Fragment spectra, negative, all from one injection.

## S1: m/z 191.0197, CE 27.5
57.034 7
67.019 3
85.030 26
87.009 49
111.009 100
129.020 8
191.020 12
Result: Citric acid, C6H8O7, [M-H]-, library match (level 2). SMILES O=C(O)CC(O)(CC(=O)O)C(=O)O. (Carboxylic acids and derivatives). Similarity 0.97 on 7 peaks.
Peak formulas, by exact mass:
- m/z 57.034 C3H5O- (C3H2O6 lost)
- m/z 85.030 C4H5O2- (C2H2O5 lost)
- m/z 87.009 C3H3O3- (C3H4O4 lost)
- m/z 111.009 C5H3O3- (CH4O4 lost)
- m/z 129.020 C5H5O4- (CH2O3 lost)
- m/z 191.020 C6H7O7- (precursor)

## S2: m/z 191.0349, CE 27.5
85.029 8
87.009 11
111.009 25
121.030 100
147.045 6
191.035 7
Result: C10H7O4-; most likely C10H8O4 as [M-H]-. No structure assigned.
Peak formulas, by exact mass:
- m/z 87.009 C3H3O3- (C7H4O lost)
- m/z 111.009 C5H3O3- (C5H4O lost)
- m/z 121.030 C7H5O2- (C3H2O2 lost)
- m/z 147.045 C9H7O2- (CO2 lost)
- m/z 191.035 C10H7O4- (precursor)

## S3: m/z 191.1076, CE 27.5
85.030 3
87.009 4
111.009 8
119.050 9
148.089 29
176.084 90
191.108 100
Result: Composition C12H15O2-; not identified further.
Peak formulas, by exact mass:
- m/z 119.050 C8H7O- (C4H8O lost)
- m/z 148.089 C10H12O-•
- m/z 176.084 C11H12O2-•
- m/z 191.108 C12H15O2- (precursor)

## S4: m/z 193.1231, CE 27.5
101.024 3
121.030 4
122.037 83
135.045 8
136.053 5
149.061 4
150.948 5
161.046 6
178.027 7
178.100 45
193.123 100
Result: Composition C12H17O2-; not identified further.
Peak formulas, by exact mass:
- m/z 121.030 C7H5O2- (C5H12 lost)
- m/z 122.037 C7H6O2-•
- m/z 135.045 C8H7O2- (C4H10 lost)
- m/z 149.061 C9H9O2- (C3H8 lost)
- m/z 178.100 C11H14O2-•
- m/z 193.123 C12H17O2- (precursor)

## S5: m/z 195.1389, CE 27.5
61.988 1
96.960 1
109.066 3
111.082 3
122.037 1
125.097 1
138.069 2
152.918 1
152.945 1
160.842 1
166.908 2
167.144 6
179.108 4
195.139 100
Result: Composition C12H19O2-; not identified further.
Peak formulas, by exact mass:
- m/z 109.066 C7H9O- (C5H10O lost)
- m/z 111.082 C7H11O- (C5H8O lost)
- m/z 125.097 C8H13O- (C4H6O lost)
- m/z 138.069 C8H10O2-•
- m/z 167.144 C11H19O- (CO lost)
- m/z 179.108 C11H15O2- (CH4 lost)
- m/z 195.139 C12H19O2- (precursor)

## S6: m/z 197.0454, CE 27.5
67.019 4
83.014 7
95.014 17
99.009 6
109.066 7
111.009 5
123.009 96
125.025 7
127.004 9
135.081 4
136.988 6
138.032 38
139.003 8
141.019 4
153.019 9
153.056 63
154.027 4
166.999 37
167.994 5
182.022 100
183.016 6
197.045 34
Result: Formula C9H10O5, ion [M-H]-. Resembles Syringic acid (COc1cc(C(=O)O)cc(OC)c1O) but not peak for peak; possibly an isomer. Ambiguous: 2-Hydroxy-3,4-Dimethoxybenzoic Acid (COc1ccc(C(=O)O)c(O)c1OC) fits too. Compound class: Benzene and substituted derivatives. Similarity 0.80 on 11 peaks.
Peak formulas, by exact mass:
- m/z 67.019 C4H3O- (C5H6O4 lost)
- m/z 95.014 C5H3O2- (C4H6O3 lost)
- m/z 111.009 C5H3O3- (C4H6O2 lost)
- m/z 127.004 C5H3O4- (C4H6O lost)
- m/z 138.032 C7H6O3-•
- m/z 153.056 C8H9O3- (CO2 lost)
- m/z 182.022 C8H6O5-•
- m/z 197.045 C9H9O5- (precursor)

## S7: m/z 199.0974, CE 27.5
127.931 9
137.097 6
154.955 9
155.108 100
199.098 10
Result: Composition C10H15O4-; not identified further.
Peak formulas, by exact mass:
- m/z 137.097 C9H13O- (CH2O3 lost)
- m/z 155.108 C9H15O2- (CO2 lost)
- m/z 199.098 C10H15O4- (precursor)

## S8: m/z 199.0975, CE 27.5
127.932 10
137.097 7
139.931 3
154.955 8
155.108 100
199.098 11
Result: Composition C10H15O4-; not identified further.
Peak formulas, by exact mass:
- m/z 137.097 C9H13O- (CH2O3 lost)
- m/z 155.108 C9H15O2- (CO2 lost)
- m/z 199.098 C10H15O4- (precursor)

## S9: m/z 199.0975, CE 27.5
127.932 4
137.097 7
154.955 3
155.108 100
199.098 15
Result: Composition C10H15O4-; not identified further.
Peak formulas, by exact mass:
- m/z 137.097 C9H13O- (CH2O3 lost)
- m/z 155.108 C9H15O2- (CO2 lost)
- m/z 199.098 C10H15O4- (precursor)

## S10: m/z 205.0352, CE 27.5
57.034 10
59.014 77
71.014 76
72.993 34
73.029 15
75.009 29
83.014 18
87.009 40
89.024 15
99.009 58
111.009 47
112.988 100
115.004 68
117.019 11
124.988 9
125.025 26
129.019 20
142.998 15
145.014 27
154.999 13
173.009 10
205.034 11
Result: Composition C7H9O7-; not identified further.
Peak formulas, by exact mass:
- m/z 57.034 C3H5O- (C4H4O6 lost)
- m/z 59.014 C2H3O2- (C5H6O5 lost)
- m/z 71.014 C3H3O2- (C4H6O5 lost)
- m/z 72.993 C2HO3- (C5H8O4 lost)
- m/z 73.029 C3H5O2- (C4H4O5 lost)
- m/z 75.009 C2H3O3- (C5H6O4 lost)
- m/z 83.014 C4H3O2- (C3H6O5 lost)
- m/z 87.009 C3H3O3- (C4H6O4 lost)
- m/z 89.024 C3H5O3- (C4H4O4 lost)
- m/z 99.009 C4H3O3- (C3H6O4 lost)
- m/z 111.009 C5H3O3- (C2H6O4 lost)
- m/z 112.988 C4HO4- (C3H8O3 lost)
- m/z 115.004 C4H3O4- (C3H6O3 lost)
- m/z 117.019 C4H5O4- (C3H4O3 lost)
- m/z 125.025 C6H5O3- (CH4O4 lost)
- m/z 129.019 C5H5O4- (C2H4O3 lost)
- m/z 142.998 C5H3O5- (C2H6O2 lost)
- m/z 145.014 C5H5O5- (C2H4O2 lost)
- m/z 173.009 C6H5O6- (CH4O lost)
- m/z 205.034 C7H9O7- (precursor)

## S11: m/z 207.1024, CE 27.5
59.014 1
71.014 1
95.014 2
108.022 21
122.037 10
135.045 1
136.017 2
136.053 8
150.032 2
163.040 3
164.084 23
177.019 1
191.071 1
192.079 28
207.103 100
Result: Composition C12H15O3-; not identified further. Class: Organooxygen compounds.
Peak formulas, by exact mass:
- m/z 95.014 C5H3O2- (C7H12O lost)
- m/z 108.022 C6H4O2-•
- m/z 122.037 C7H6O2-•
- m/z 135.045 C8H7O2- (C4H8O lost)
- m/z 136.053 C8H8O2-•
- m/z 163.040 C9H7O3- (C3H8 lost)
- m/z 164.084 C10H12O2-•
- m/z 192.079 C11H12O3-•
- m/z 207.103 C12H15O3- (precursor)

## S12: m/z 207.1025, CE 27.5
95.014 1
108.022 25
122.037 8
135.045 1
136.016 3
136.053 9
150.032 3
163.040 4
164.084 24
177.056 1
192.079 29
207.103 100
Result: Composition C12H15O3-; not identified further. Class: Organooxygen compounds.
Peak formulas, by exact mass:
- m/z 95.014 C5H3O2- (C7H12O lost)
- m/z 108.022 C6H4O2-•
- m/z 122.037 C7H6O2-•
- m/z 136.016 C7H4O3-•
- m/z 136.053 C8H8O2-•
- m/z 150.032 C8H6O3-•
- m/z 163.040 C9H7O3- (C3H8 lost)
- m/z 164.084 C10H12O2-•
- m/z 192.079 C11H12O3-•
- m/z 207.103 C12H15O3- (precursor)

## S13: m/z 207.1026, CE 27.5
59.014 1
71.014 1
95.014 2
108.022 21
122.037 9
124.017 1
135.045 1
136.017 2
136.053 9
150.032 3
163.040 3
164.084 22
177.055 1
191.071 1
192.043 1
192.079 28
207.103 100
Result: Composition C12H15O3-; not identified further. Class: Organooxygen compounds.
Peak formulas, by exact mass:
- m/z 95.014 C5H3O2- (C7H12O lost)
- m/z 108.022 C6H4O2-•
- m/z 122.037 C7H6O2-•
- m/z 135.045 C8H7O2- (C4H8O lost)
- m/z 136.053 C8H8O2-•
- m/z 150.032 C8H6O3-•
- m/z 163.040 C9H7O3- (C3H8 lost)
- m/z 164.084 C10H12O2-•
- m/z 192.079 C11H12O3-•
- m/z 207.103 C12H15O3- (precursor)

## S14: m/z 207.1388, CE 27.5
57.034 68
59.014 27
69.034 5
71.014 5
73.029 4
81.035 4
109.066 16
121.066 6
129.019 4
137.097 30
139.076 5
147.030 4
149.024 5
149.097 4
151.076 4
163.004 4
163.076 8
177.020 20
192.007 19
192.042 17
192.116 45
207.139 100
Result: Composition C13H19O2-; not identified further.
Peak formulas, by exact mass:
- m/z 57.034 C3H5O- (C10H14O lost)
- m/z 59.014 C2H3O2- (C11H16 lost)
- m/z 69.034 C4H5O- (C9H14O lost)
- m/z 71.014 C3H3O2- (C10H16 lost)
- m/z 73.029 C3H5O2- (C10H14 lost)
- m/z 81.035 C5H5O- (C8H14O lost)
- m/z 109.066 C7H9O- (C6H10O lost)
- m/z 121.066 C8H9O- (C5H10O lost)
- m/z 137.097 C9H13O- (C4H6O lost)
- m/z 139.076 C8H11O2- (C5H8 lost)
- m/z 149.097 C10H13O- (C3H6O lost)
- m/z 151.076 C9H11O2- (C4H8 lost)
- m/z 163.076 C10H11O2- (C3H8 lost)
- m/z 192.116 C12H16O2-•
- m/z 207.139 C13H19O2- (precursor)

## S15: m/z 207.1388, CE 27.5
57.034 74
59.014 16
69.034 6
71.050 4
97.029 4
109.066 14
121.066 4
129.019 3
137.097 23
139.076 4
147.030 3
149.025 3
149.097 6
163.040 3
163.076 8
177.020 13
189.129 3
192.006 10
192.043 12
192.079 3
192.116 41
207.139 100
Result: Composition C13H19O2-; not identified further.
Peak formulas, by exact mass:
- m/z 57.034 C3H5O- (C10H14O lost)
- m/z 59.014 C2H3O2- (C11H16 lost)
- m/z 69.034 C4H5O- (C9H14O lost)
- m/z 71.050 C4H7O- (C9H12O lost)
- m/z 97.029 C5H5O2- (C8H14 lost)
- m/z 109.066 C7H9O- (C6H10O lost)
- m/z 121.066 C8H9O- (C5H10O lost)
- m/z 137.097 C9H13O- (C4H6O lost)
- m/z 139.076 C8H11O2- (C5H8 lost)
- m/z 149.097 C10H13O- (C3H6O lost)
- m/z 163.076 C10H11O2- (C3H8 lost)
- m/z 192.116 C12H16O2-•
- m/z 207.139 C13H19O2- (precursor)

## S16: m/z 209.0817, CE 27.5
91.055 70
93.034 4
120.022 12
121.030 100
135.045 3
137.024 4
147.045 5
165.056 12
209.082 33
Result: Composition C11H13O4-; not identified further.
Peak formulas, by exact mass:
- m/z 91.055 C7H7- (C4H6O4 lost)
- m/z 120.022 C7H4O2-•
- m/z 121.030 C7H5O2- (C4H8O2 lost)
- m/z 147.045 C9H7O2- (C2H6O2 lost)
- m/z 165.056 C9H9O3- (C2H4O lost)
- m/z 209.082 C11H13O4- (precursor)

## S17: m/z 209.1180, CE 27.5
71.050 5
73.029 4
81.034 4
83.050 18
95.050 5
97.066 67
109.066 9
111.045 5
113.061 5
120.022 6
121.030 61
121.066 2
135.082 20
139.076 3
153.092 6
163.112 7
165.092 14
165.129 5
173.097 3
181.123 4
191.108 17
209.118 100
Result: Composition C12H17O3-; not identified further.
Peak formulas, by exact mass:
- m/z 71.050 C4H7O- (C8H10O2 lost)
- m/z 73.029 C3H5O2- (C9H12O lost)
- m/z 81.034 C5H5O- (C7H12O2 lost)
- m/z 83.050 C5H7O- (C7H10O2 lost)
- m/z 95.050 C6H7O- (C6H10O2 lost)
- m/z 97.066 C6H9O- (C6H8O2 lost)
- m/z 109.066 C7H9O- (C5H8O2 lost)
- m/z 111.045 C6H7O2- (C6H10O lost)
- m/z 113.061 C6H9O2- (C6H8O lost)
- m/z 121.030 C7H5O2- (C5H12O lost)
- m/z 135.082 C9H11O- (C3H6O2 lost)
- m/z 139.076 C8H11O2- (C4H6O lost)
- m/z 153.092 C9H13O2- (C3H4O lost)
- m/z 163.112 C11H15O- (CH2O2 lost)
- m/z 165.092 C10H13O2- (C2H4O lost)
- m/z 165.129 C11H17O- (CO2 lost)
- m/z 181.123 C11H17O2- (CO lost)
- m/z 191.108 C12H15O2- (H2O lost)
- m/z 209.118 C12H17O3- (precursor)

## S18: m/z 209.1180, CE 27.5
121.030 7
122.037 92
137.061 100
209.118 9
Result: Composition C12H17O3-; not identified further.
Peak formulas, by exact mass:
- m/z 121.030 C7H5O2- (C5H12O lost)
- m/z 122.037 C7H6O2-•
- m/z 137.061 C8H9O2- (C4H8O lost)
- m/z 209.118 C12H17O3- (precursor)

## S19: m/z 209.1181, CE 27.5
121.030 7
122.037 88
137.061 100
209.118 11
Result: Composition C12H17O3-; not identified further.
Peak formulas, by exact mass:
- m/z 121.030 C7H5O2- (C5H12O lost)
- m/z 122.037 C7H6O2-•
- m/z 137.061 C8H9O2- (C4H8O lost)
- m/z 209.118 C12H17O3- (precursor)

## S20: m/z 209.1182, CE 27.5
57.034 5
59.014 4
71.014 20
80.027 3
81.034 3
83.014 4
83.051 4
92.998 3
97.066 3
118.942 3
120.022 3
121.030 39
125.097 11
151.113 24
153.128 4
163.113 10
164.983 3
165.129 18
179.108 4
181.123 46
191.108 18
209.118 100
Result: Composition C12H17O3-; not identified further.
Peak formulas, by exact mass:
- m/z 57.034 C3H5O- (C9H12O2 lost)
- m/z 59.014 C2H3O2- (C10H14O lost)
- m/z 71.014 C3H3O2- (C9H14O lost)
- m/z 81.034 C5H5O- (C7H12O2 lost)
- m/z 83.014 C4H3O2- (C8H14O lost)
- m/z 83.051 C5H7O- (C7H10O2 lost)
- m/z 97.066 C6H9O- (C6H8O2 lost)
- m/z 121.030 C7H5O2- (C5H12O lost)
- m/z 125.097 C8H13O- (C4H4O2 lost)
- m/z 151.113 C10H15O- (C2H2O2 lost)
- m/z 153.128 C10H17O- (C2O2 lost)
- m/z 163.113 C11H15O- (CH2O2 lost)
- m/z 165.129 C11H17O- (CO2 lost)
- m/z 179.108 C11H15O2- (CH2O lost)
- m/z 181.123 C11H17O2- (CO lost)
- m/z 191.108 C12H15O2- (H2O lost)
- m/z 209.118 C12H17O3- (precursor)

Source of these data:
Study organism: Ardisia japonica
Instrument: Q Exactive
Project: Reference metabolome of Ardisia japonica, several tissues, redundant spectra removed
